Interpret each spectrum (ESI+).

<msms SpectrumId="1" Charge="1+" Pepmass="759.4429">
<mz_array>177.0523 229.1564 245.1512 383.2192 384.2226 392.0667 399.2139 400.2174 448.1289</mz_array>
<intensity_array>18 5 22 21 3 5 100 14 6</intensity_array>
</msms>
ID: No confident match or formula. It comes off at 5.7 min.

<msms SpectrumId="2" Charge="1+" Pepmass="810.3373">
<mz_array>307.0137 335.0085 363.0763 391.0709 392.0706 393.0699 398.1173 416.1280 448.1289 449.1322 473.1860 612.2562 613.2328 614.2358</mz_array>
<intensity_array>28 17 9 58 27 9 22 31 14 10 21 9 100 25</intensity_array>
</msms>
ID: Not annotated. It comes off at 5.4 min.

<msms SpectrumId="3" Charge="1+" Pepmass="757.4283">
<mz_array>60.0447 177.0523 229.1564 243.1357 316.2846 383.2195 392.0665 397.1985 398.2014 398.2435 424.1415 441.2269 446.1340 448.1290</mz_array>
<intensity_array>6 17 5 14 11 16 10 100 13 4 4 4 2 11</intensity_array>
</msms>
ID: Not annotated. It comes off at 5.6 min.

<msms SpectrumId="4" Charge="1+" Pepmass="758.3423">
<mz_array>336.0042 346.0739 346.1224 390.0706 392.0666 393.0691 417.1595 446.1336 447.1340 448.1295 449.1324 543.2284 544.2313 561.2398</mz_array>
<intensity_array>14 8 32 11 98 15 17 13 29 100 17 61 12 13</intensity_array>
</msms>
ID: Unassigned. It comes off at 5.4 min.

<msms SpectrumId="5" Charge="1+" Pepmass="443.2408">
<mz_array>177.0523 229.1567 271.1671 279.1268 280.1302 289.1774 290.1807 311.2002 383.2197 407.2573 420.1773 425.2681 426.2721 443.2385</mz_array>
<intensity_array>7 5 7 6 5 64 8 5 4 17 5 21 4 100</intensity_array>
<ann>"C8H10NaO3+" "C14H22NaO+" "C16H24NaO2+ loss of C8H12O4" "" "" "C16H26NaO3+ loss of C8H10O3" "" "C21H27O2+ loss of C3H9NaO4" "C22H32NaO4+ loss of C2H4O2" "" "" "" "" "C24H36NaO6+ precursor"</ann>
</msms>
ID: Likely formula C24H36O6 ([M+Na]+, ion C24H36NaO6+). It comes off at 5.4 min.

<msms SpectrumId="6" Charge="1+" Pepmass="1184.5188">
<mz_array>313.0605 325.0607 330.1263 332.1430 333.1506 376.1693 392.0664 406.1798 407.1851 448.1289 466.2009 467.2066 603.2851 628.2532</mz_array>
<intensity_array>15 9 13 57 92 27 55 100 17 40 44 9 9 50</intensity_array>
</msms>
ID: No confident match or formula. It comes off at 5.5 min.

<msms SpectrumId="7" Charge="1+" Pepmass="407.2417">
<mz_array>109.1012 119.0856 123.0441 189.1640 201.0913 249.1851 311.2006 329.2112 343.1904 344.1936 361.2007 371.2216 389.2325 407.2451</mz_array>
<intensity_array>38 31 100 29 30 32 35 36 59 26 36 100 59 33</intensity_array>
<ann>"C8H13+" "C9H11+" "C7H7O2+" "C14H21+" "C13H13O2+" "C16H25O2+ loss of C7H10O4" "C21H27O2+ loss of C2H8O4" "C21H29O3+ loss of C2H6O3" "C21H27O4+ loss of C2H8O2" "" "C21H29O5+ loss of C2H6O" "C23H31O4+ loss of 2 H2O" "C23H33O5+ loss of H2O" "C23H35O6+ precursor"</ann>
</msms>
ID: Likely formula C23H34O6 ([M+H]+, ion C23H35O6+). It comes off at 5.3 min.

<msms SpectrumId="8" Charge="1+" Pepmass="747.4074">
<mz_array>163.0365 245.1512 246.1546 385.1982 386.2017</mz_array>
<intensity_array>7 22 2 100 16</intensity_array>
<ann>"C7H8NaO3+" "C14H22NaO2+" "" "C21H30NaO5+" ""</ann>
</msms>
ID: Ion formula C42H60NaO10+; adduct and structure open. It comes off at 5.4 min.

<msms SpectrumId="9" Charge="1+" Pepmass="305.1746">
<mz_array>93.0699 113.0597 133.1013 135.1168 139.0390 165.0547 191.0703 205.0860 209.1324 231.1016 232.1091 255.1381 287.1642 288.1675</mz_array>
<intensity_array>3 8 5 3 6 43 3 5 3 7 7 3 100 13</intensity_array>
<ann>"" "C6H9O2+ loss of C12H16O2" "C10H13+ loss of C8H12O4" "" "C7H7O3+ loss of C11H18O" "C9H9O3+ loss of C9H16O" "" "C12H13O3+ loss of C6H12O" "" "C14H15O3+ loss of C4H10O" "" "" "C18H23O3+ loss of H2O" ""</ann>
</msms>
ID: Ion formula C18H25O4+; adduct and structure open. It comes off at 5.3 min.

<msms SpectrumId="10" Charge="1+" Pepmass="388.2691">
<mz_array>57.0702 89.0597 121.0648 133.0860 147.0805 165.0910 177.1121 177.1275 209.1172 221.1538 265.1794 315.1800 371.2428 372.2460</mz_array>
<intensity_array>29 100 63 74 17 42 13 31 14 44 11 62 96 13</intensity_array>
<ann>"C4H9+" "C4H9O2+" "C8H9O+" "C6H13O3+" "C10H11O+" "C10H13O2+" "C8H17O4+" "C12H17O+" "C12H17O3+ loss of C8H21NO3" "" "" "C16H27O6+ loss of C4H11N" "C20H35O6+ loss of NH3" ""</ann>
</msms>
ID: Likely formula C20H34O6 ([M+NH4]+, ion C20H38NO6+). It comes off at 5.5 min.
Structure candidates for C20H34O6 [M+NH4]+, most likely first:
  0.16 CC(C)(C)c1ccc(OCCOCCOCCOCCOCCO)cc1 (in silico)
  0.84 something else

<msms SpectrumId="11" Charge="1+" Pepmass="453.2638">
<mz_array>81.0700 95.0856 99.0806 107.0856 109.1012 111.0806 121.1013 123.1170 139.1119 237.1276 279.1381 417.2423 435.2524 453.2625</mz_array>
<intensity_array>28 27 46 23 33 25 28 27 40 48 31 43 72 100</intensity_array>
<ann>"C6H9+" "C7H11+" "C6H11O+" "C8H11+" "C8H13+" "C7H11O+" "" "C9H15+" "C9H15O+" "C17H17O+" "C19H19O2+ loss of C9H18O3" "C28H33O3+ loss of 2 H2O" "C28H35O4+ loss of H2O" "C28H37O5+ precursor"</ann>
</msms>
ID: Ion formula C28H37O5+; adduct and structure open. It comes off at 5.3 min.

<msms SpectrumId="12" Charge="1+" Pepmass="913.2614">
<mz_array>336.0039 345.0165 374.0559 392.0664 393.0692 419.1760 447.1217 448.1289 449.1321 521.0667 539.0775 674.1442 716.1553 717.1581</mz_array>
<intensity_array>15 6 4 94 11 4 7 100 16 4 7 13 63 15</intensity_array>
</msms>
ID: No confident match or formula. It comes off at 5.4 min.

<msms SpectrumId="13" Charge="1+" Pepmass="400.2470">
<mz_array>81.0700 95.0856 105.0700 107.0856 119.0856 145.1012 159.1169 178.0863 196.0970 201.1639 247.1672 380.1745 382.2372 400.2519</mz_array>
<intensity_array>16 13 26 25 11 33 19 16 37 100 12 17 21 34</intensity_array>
<ann>"C6H9+" "C7H11+" "C8H9+" "C8H11+" "C9H11+" "C11H13+" "C12H15+" "C10H12NO2+" "C10H14NO3+" "C15H21+ loss of C9H13NO4" "" "" "C24H32NO3+ loss of H2O" "C24H34NO4+ precursor"</ann>
</msms>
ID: Formula C24H33NO4, ion [M+H]+. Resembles Altersetin (CC=CC=CC1C=CC2CC(C)CCC2C1(C)C(O)=C1C(=O)C(C(C)O)N=C1O) but not peak for peak; possibly an isomer. Could also be CC=CC=CC1C=CC2CC(C)CCC2C1(C)C(=O)c1c(O)[nH]c(C(C)O)c1O. It comes off at 5.3 min.

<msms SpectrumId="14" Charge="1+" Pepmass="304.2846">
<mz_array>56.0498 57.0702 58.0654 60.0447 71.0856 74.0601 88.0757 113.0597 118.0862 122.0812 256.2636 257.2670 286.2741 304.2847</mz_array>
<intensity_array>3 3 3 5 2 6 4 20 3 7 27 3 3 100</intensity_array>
<ann>"C3H6N+" "C4H9+" "C3H8N+" "C2H6NO+" "C5H11+" "C3H8NO+" "C4H10NO+" "C6H9O2+ loss of C11H29NO" "C5H12NO2+ loss of C12H26O" "C4H12NO3+ loss of C13H26" "C16H34NO+ loss of CH4O2" "" "C17H36NO2+ loss of H2O" "C17H38NO3+ precursor"</ann>
</msms>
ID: Ion formula C17H38NO3+; adduct and structure open. Likely class: Organonitrogen compounds. It comes off at 5.6 min.

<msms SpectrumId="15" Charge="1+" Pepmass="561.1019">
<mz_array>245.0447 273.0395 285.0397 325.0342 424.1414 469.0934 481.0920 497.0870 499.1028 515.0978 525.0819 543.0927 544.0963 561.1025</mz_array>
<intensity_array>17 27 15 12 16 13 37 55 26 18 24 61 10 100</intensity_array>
<ann>"C13H9O5+" "C14H9O6+" "C15H9O6+" "C17H9O7+" "" "C27H17O8+ loss of C2H4O4" "C28H17O8+ loss of CH4O4" "C28H17O9+ loss of CH2O2 + H2O" "C28H19O9+ loss of CH2O3" "C28H19O10+ loss of CH2O2" "C29H17O10+ loss of 2 H2O" "C29H19O11+ loss of H2O" "" "C29H21O12+ precursor"</ann>
</msms>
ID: Likely formula C29H20O12 ([M+H]+, ion C29H21O12+). It comes off at 5.6 min.
Structure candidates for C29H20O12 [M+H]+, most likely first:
  0.13 Alternarlactone B, COc1cc(O)c2c(c1)C1=CC(=O)C3(O)Oc4c(O)cc5oc(=O)c6c(O)cc(OC)cc6c5c4C3C1(C)OC2=O
  0.10 Verrulactone E, COc1cc(O)c2c(c1)C1=CC(=O)C3(O)c4c(OC)cc(O)c5c(=O)oc6cc(O)c(O)c(c6c45)C3C1(C)OC2=O
  0.77 something else

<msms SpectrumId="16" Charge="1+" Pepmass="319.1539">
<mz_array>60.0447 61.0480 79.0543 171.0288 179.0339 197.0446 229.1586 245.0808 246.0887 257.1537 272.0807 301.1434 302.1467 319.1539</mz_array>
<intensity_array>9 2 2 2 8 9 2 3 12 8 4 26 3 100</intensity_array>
<ann>"" "" "C6H7+" "C7H7O5+ loss of C11H16" "C9H7O4+ loss of C9H16O" "C9H9O5+ loss of C9H14" "C16H21O+ loss of C2H2O4" "C14H13O4+ loss of C4H10O" "C14H14O4+•" "C17H21O2+ loss of CH2O3" "" "C18H21O4+ loss of H2O" "" "C18H23O5+ precursor"</ann>
</msms>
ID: Likely formula C18H22O5 ([M+H]+, ion C18H23O5+). It comes off at 5.6 min.

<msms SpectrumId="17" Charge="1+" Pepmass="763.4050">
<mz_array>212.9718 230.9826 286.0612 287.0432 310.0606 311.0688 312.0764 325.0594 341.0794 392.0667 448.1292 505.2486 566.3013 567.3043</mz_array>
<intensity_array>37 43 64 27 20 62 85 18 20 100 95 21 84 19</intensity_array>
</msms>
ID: Unassigned. It comes off at 5.6 min.

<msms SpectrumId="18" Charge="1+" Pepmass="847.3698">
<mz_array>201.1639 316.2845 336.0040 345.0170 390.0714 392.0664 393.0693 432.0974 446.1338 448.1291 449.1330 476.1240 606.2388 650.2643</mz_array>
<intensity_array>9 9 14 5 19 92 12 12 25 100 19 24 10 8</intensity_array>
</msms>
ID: Not annotated. It comes off at 5.6 min.

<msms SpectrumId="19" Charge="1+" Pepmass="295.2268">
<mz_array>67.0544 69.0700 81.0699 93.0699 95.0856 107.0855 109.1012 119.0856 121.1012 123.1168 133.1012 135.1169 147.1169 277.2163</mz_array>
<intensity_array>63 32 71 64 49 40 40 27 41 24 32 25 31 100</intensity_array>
<ann>"C5H7+" "C5H9+" "C6H9+" "C7H9+" "C7H11+" "C8H11+ loss of C10H20O3" "C8H13+ loss of C10H18O3" "C9H11+ loss of C9H20O3" "" "C9H15+ loss of C9H16O3" "C10H13+ loss of C8H18O3" "C10H15+ loss of C8H16O3" "C11H15+ loss of C7H16O3" "C18H29O2+ loss of H2O"</ann>
</msms>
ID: Ion formula C18H31O3+; adduct and structure open. It comes off at 5.4 min.

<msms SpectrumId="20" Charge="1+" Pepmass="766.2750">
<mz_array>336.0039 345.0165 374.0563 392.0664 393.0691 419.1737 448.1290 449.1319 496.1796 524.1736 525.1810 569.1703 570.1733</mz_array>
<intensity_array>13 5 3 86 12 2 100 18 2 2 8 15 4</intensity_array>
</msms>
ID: No confident match or formula. It comes off at 5.6 min.

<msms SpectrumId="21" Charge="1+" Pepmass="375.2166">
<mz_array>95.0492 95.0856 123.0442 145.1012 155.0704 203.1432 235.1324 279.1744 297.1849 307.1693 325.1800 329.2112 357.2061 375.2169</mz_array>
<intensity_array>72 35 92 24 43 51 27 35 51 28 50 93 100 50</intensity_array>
<ann>"C6H7O+" "C7H11+" "C7H7O2+" "C11H13+" "C8H11O3+" "C14H19O+ loss of C8H12O4" "C14H19O3+ loss of C8H12O2" "C20H23O+ loss of C2H8O4" "C20H25O2+ loss of C2H6O3" "C21H23O2+ loss of CH8O3" "C21H25O3+ loss of CH6O2" "C21H29O3+ loss of CH2O2" "C22H29O4+ loss of H2O" "C22H31O5+ precursor"</ann>
</msms>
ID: Ion formula C22H31O5+; adduct and structure open. Likely class: Prenol lipids. It comes off at 5.6 min.

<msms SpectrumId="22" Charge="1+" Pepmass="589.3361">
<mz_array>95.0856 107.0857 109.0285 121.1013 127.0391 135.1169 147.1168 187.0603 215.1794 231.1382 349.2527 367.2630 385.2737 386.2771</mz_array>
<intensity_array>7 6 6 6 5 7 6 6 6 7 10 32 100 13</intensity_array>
<ann>"C7H11+" "C8H11+" "C6H5O2+" "" "C6H7O3+" "C10H15+" "C11H15+" "C8H11O5+" "C16H23+" "C15H19O2+" "C25H33O+" "C25H35O2+" "C25H37O3+" ""</ann>
</msms>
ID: Likely formula C33H48O9 ([M+H]+, ion C33H49O9+). It comes off at 5.3 min.

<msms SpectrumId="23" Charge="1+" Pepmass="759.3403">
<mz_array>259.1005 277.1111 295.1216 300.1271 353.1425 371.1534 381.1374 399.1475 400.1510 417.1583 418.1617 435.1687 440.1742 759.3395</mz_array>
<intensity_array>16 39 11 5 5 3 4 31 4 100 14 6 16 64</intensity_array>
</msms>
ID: Not annotated. It comes off at 5.3 min.

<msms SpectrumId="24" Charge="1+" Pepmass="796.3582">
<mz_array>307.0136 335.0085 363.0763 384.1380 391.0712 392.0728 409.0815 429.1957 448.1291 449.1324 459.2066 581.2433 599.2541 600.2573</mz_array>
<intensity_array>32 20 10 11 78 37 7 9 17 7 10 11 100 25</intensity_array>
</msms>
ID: Not annotated. It comes off at 5.5 min.

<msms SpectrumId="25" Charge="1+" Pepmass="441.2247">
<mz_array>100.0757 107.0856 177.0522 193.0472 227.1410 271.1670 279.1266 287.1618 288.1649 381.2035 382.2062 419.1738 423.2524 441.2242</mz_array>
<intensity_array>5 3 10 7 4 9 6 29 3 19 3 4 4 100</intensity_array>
<ann>"" "C8H11+" "C8H10NaO3+" "C8H10NaO4+" "C14H20NaO+" "C16H24NaO2+ loss of C8H10O4" "" "C16H24NaO3+ loss of C8H10O3" "" "C22H30NaO4+ loss of C2H4O2" "" "" "" "C24H34NaO6+ precursor"</ann>
</msms>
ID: Likely formula C24H34O6 ([M+Na]+, ion C24H34NaO6+). It comes off at 5.5 min.

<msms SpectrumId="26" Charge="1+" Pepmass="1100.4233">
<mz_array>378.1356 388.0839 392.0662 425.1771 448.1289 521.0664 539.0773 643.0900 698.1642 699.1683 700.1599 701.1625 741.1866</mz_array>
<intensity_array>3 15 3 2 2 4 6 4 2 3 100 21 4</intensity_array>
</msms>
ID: Unknown. It comes off at 5.6 min.

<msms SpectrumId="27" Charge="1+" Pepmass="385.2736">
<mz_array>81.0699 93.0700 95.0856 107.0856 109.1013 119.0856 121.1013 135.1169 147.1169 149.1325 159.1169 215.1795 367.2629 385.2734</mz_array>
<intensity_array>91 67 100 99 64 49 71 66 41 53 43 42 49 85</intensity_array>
<ann>"C6H9+" "C7H9+" "C7H11+" "C8H11+" "C8H13+" "C9H11+" "" "C10H15+" "C11H15+" "C11H17+" "C12H15+" "C16H23+ loss of C9H14O3" "C25H35O2+ loss of H2O" "C25H37O3+ precursor"</ann>
</msms>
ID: Ion formula C25H37O3+; adduct and structure open. It comes off at 5.5 min.

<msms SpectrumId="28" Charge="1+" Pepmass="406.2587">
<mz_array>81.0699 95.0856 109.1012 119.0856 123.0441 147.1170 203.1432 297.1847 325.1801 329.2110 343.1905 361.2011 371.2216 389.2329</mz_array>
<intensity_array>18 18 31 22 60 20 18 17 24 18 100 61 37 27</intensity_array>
<ann>"C6H9+" "C7H11+" "C8H13+" "C9H11+" "C7H7O2+" "C11H15+" "C14H19O+" "C20H25O2+ loss of C3H11NO3" "C21H25O3+ loss of C2H11NO2" "C21H29O3+ loss of C2H7NO2" "C21H27O4+ loss of C2H9NO" "C21H29O5+ loss of C2H7N" "C23H31O4+ loss of H2O + NH3" "C23H33O5+ loss of NH3"</ann>
</msms>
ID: Ion formula C23H36NO5+; adduct and structure open. Likely class: Prenol lipids. It comes off at 5.3 min.

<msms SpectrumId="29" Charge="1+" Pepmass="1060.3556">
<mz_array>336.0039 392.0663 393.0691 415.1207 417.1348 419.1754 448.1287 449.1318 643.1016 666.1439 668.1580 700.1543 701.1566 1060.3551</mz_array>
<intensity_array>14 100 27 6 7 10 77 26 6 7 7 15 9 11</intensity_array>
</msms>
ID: Unknown. It comes off at 5.4 min.

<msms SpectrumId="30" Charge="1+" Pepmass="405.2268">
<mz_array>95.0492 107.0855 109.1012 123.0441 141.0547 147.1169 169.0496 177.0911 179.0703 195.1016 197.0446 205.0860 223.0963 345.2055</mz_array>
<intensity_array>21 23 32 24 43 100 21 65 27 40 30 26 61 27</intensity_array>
<ann>"C6H7O+" "C8H11+" "C8H13+" "C7H7O2+" "C7H9O3+" "C11H15+" "C8H9O4+" "C11H13O2+" "C10H11O3+" "C11H15O3+" "C9H9O5+" "C12H13O3+" "C12H15O4+ loss of C11H18O2" "C21H29O4+ loss of C2H4O2"</ann>
</msms>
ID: Ion formula C23H33O6+; adduct and structure open. It comes off at 5.5 min.

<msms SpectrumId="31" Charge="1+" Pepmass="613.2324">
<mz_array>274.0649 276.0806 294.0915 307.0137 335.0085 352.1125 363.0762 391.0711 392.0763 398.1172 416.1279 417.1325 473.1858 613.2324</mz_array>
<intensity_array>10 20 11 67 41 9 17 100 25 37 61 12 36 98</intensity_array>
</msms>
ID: Unknown. It comes off at 5.4 min.

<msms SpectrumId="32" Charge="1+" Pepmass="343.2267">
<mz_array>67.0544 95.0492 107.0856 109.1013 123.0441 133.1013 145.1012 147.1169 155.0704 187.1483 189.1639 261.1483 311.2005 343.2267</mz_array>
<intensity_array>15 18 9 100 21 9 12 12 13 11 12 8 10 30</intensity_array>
<ann>"C5H7+" "C6H7O+" "C8H11+" "C8H13+" "C7H7O2+" "C10H13+" "C11H13+ loss of C11H18O3" "C11H15+ loss of C11H16O3" "C8H11O3+ loss of C14H20" "C14H19+ loss of C8H12O3" "C14H21+ loss of C8H10O3" "C16H21O3+ loss of C6H10" "C21H27O2+ loss of CH4O" "C22H31O3+ precursor"</ann>
</msms>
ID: Ion formula C22H31O3+; adduct and structure open. It comes off at 5.4 min.

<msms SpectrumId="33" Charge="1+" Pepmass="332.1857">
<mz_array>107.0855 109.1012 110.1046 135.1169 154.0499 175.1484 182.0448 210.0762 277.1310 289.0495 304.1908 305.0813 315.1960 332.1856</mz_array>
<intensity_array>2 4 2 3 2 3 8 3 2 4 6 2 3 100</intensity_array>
<ann>"C8H11+" "C8H13+" "" "C10H15+ loss of C9H11NO4" "C7H8NO3+ loss of C12H18O" "C13H19+ loss of C6H7NO4" "C8H8NO4+ loss of C11H18" "C10H12NO4+ loss of C9H14" "C15H19NO4+•" "" "C18H26NO3+ loss of CO" "" "" "C19H26NO4+ precursor"</ann>
</msms>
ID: Ion formula C19H26NO4+; adduct and structure open. It comes off at 5.4 min.

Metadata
Organism or sample type: Alternaria
Mass spectrometer: Q Exactive
Study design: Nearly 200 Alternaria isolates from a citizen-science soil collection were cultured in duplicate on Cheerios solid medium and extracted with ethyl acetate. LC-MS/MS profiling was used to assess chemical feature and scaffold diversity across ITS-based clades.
Time: 3 weeks
Method: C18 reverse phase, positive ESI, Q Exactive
Extract: ethyl acetate
Material: fungal culture extract
Dataset: Chemical and Genetic Fungal Diversity
